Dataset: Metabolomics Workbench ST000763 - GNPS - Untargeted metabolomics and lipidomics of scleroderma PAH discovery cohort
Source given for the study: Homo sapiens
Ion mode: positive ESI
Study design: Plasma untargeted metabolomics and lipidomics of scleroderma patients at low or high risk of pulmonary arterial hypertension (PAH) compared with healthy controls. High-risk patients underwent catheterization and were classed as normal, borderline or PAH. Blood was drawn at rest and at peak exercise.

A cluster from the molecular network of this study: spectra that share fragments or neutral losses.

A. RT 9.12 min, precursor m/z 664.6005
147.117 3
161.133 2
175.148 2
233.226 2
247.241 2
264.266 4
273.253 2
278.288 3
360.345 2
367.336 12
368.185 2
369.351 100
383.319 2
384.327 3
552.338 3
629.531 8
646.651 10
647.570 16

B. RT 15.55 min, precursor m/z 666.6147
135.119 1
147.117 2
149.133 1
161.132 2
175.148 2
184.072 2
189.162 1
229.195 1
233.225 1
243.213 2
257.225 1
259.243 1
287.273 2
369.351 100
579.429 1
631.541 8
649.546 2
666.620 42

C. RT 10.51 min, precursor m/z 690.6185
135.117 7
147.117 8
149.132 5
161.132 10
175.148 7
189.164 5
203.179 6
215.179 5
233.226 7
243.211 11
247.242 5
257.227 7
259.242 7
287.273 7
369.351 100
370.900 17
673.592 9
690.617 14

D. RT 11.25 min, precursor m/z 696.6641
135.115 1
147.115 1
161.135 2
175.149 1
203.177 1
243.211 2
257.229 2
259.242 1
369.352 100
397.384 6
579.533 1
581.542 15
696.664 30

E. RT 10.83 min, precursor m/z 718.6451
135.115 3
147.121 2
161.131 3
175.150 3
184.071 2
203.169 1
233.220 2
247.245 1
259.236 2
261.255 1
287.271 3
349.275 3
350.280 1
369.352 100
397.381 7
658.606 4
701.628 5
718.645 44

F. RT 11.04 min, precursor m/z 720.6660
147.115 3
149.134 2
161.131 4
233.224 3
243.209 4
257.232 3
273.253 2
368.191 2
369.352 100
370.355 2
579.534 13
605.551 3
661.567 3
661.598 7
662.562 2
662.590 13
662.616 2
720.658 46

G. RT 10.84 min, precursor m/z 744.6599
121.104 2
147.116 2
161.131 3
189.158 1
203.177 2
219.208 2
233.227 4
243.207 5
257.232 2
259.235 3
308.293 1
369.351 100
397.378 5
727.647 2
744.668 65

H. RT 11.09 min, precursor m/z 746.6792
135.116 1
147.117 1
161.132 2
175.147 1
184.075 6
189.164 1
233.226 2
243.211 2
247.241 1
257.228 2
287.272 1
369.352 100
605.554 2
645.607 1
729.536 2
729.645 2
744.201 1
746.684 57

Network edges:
B to H: +80.064, +C6H8
G to H: +2.019, +H2
E to H: +28.034, +C2H4
F to H: +26.013, +C2H2
C to H: +56.061, +C4H8
A to B: +2.014, +H2
D to G: +47.996, +C4

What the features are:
H: CE 24:4, C51H84O2, [M+NH4]+; cholesteryl ester by its class-specific fragments. The chain is known only by its carbons and double bonds.
B: Fragments are those of a cholesteryl ester. Mass fits CE 18:2, C45H76O2, as [M+NH4]+. Double-bond position and branching are not determined.
G: cholesteryl ester; CE 24:5; C51H82O2; [M+NH4]+. Double-bond position and branching are not determined.
E: cholesteryl ester; CE 22:4; C49H80O2; [M+NH4]+.
F: CE 22:3, C49H82O2, [M+NH4]+; cholesteryl ester by its class-specific fragments.
C: Lipid: CE 20:4 (C47H76O2, [M+NH4]+). Double-bond position and branching are not determined.
A: Level 3: CE 18:3 | C45H74O2 | [M+NH4]+.
D: [M+NH4]+ of CE 20:1, C47H82O2 (rule-based lipid annotation). Double-bond position and branching are not determined.
